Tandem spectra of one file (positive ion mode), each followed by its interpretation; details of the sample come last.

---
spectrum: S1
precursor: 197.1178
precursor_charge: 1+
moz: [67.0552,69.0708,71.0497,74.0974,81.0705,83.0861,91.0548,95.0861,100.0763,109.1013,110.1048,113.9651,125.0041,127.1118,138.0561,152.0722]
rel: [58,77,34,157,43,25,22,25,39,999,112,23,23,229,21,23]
ion: ["C5H7+","C5H9+",null,null,"C6H9+",null,null,null,null,"C8H13+ (C3H4O3 lost)",null,null,null,"C8H15O+ (C3H2O2 lost)",null,null]
Result: Ion formula C11H17O3+; adduct and structure open. Confidence 0.94. Elutes at 2.5 min.

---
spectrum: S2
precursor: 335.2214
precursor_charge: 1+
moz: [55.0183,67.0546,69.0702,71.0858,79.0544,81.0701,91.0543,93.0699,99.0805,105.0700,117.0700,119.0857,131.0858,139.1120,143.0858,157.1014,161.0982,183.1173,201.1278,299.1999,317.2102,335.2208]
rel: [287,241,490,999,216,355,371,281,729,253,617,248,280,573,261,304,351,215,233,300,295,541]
ion: ["C3H3O+","C5H7+","C5H9+","C5H11+","C6H7+","C6H9+","C7H7+","C7H9+","C6H11O+","C8H9+","C9H9+","C9H11+","C10H11+","C9H15O+","C11H11+","C12H13+",null,"C14H15+","C14H17O+","C20H27O2+ (2 H2O lost)","C20H29O3+ (H2O lost)","precursor"]
Result: Ion formula C20H31O4+; adduct and structure open. Confidence 1.00. Elutes at 2.5 min.

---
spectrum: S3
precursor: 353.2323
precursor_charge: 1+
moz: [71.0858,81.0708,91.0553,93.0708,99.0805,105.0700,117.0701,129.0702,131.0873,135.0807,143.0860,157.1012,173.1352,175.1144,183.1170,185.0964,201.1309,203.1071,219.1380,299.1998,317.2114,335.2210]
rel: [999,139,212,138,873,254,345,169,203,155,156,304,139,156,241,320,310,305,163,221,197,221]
ion: ["C5H11+","C6H9+","C7H7+","C7H9+","C6H11O+","C8H9+","C9H9+","C10H9+",null,"C9H11O+","C11H11+","C12H13+",null,null,"C14H15+","C13H13O+",null,null,"C14H19O2+","C20H27O2+ (3 H2O lost)","C20H29O3+ (2 H2O lost)","C20H31O4+ (H2O lost)"]
Result: Ion C20H33O5+, likely [M+H]+ of C20H32O5; structure open. Confidence 0.81. Elutes at 2.5 min.
Structure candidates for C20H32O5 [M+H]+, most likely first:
30% 13,14-dihydro-15-keto Prostaglandin E2, CCCCCC(=O)CCC1C(O)CC(=O)C1CC=CCCCC(=O)O
70% other

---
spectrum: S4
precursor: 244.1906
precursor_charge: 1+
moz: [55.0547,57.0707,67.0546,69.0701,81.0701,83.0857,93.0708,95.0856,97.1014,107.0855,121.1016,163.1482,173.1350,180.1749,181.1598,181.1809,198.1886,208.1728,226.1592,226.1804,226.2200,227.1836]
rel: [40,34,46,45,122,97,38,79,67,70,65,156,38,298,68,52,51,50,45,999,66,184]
ion: [null,null,"C5H7+","C5H9+","C6H9+","C6H11+",null,"C7H11+","C7H13+","C8H11+","C9H13+","C12H19+ (CH7NO3 lost)",null,"C12H22N+ (CH2O2 + H2O lost)","C12H21O+ (CH5NO2 lost)",null,null,null,null,"C13H24NO2+ (H2O lost)",null,null]
Result: Ion C13H26NO3+, likely [M+H]+ of C13H25NO3; structure open. Class: Fatty Acyls. Confidence 0.97. Elutes at 2.6 min.
Structure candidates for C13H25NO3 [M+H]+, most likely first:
21% 13-amino-13-oxotridecanoic acid, NC(=O)CCCCCCCCCCCC(=O)O (in silico)
79% other

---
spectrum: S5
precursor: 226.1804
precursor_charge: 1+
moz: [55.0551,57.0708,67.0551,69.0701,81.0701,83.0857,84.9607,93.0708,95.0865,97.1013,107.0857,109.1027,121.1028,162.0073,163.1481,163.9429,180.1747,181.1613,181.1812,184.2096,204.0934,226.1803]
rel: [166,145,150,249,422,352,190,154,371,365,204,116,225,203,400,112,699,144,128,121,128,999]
ion: ["C4H7+","C4H9+","C5H7+","C5H9+","C6H9+","C6H11+",null,"C7H9+","C7H11+","C7H13+","C8H11+",null,null,null,"C12H19+ (CH5NO2 lost)",null,"C12H22N+ (CH2O2 lost)",null,null,null,null,"precursor"]
Result: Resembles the [M+H-H2O]+ spectrum of FA 13:1;O2 (m/z 227.1642); the precursor differs by +HN -O. That gives C13H24NO2+. The scaffold is a hypothesis. Possibly an in-source product of S4. Elutes at 2.6 min.

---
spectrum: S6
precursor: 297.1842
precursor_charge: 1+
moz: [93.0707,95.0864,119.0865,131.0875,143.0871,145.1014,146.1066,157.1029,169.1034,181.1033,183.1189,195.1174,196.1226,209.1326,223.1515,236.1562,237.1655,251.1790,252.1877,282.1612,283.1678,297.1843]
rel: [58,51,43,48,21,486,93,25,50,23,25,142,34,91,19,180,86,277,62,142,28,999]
ion: ["C7H9+","C7H11+","C9H11+",null,null,"C11H13+",null,null,null,null,null,"C15H15+",null,"C16H17+ (C4H8O2 lost)",null,null,"C18H21+ (C2H4O2 lost)","C19H23+ (CH2O2 lost)",null,null,"C19H23O2+ (CH2 lost)","precursor"]
Result: Ion formula C20H25O2+; adduct and structure open. Class: Prenol lipids. Confidence 1.00. Elutes at 2.6 min.

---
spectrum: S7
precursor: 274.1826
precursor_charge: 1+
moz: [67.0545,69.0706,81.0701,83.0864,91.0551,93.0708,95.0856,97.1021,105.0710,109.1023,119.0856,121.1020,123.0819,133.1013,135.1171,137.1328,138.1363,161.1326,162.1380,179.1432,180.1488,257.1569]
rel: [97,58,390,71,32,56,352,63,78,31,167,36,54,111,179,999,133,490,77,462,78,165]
ion: ["C5H7+","C5H9+","C6H9+","C6H11+",null,"C7H9+","C7H11+","C7H13+","C8H9+",null,"C9H11+",null,null,"C10H13+","C10H15+","C10H17+",null,"C12H17+",null,"C12H19O+ (C2H9NOS lost)",null,"C14H25O2S+ (NH3 lost)"]
Result: Ion formula C14H28NO2S+; adduct and structure open. Confidence 0.96. Elutes at 2.6 min.

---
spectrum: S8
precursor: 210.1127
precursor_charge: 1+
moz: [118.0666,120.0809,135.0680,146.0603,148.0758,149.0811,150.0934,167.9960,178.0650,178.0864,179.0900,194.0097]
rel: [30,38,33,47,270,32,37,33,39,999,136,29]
ion: [null,null,null,"C9H8NO+ (C2H8O2 lost)","C9H10NO+ (C2H6O2 lost)",null,null,null,null,"C10H12NO2+ (CH4O lost)",null,null]
Result: Ion C11H16NO3+, likely [M+H]+ of C11H15NO3; structure open. Confidence 0.96. Elutes at 2.6 min.

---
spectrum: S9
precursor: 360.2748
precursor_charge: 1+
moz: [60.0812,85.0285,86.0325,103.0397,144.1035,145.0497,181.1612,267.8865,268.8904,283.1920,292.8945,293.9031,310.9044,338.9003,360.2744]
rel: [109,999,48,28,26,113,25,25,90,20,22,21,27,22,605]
ion: ["C3H10N+","C4H5O2+",null,null,null,"C6H9O4+",null,null,null,null,null,null,null,null,"precursor"]
Result: acylcarnitine; CAR 12:0;O; C19H37NO5; [M+H]+. Only the carbons, unsaturation and extra oxygens of the chain are known. Elutes at 2.7 min.

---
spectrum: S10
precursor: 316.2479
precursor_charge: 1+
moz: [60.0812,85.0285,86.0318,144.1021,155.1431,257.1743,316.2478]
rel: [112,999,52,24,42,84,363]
ion: ["C3H10N+","C4H5O2+",null,"C7H14NO2+","C10H19O+","C14H25O4+ (C3H9N lost)","precursor"]
Result: C17H33NO4, seen as [M+H]+: CAR 10:0. Class: acylcarnitine. Elutes at 2.7 min.

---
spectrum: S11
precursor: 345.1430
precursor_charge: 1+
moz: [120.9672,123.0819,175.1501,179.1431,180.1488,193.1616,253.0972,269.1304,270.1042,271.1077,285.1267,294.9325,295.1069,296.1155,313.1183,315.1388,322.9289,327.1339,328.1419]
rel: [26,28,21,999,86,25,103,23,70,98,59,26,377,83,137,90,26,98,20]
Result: Unknown. Elutes at 2.7 min.

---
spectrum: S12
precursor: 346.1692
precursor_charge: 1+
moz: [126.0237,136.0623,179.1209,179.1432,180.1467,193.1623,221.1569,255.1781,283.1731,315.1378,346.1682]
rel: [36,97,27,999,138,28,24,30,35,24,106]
ion: [null,null,null,"C12H19O+",null,null,null,null,null,null,"precursor"]
Result: Ion formula C16H28NO5S+; adduct and structure open. Confidence 0.92. Elutes at 2.8 min.

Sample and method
Species: Mus musculus
MS platform: Q-Exactive
Preparation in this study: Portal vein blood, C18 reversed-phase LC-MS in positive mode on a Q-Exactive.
Genotype: LDLR knockout
Treatment: intermittent hypoxia (IHH)
Material: portal vein blood
Latitude and longitude as deposited: 32.84 N, 117.26 W
Method: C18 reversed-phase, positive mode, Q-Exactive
Medium: high-fat diet
Time: 6 weeks
Data set: Mouse Blood Metabolites
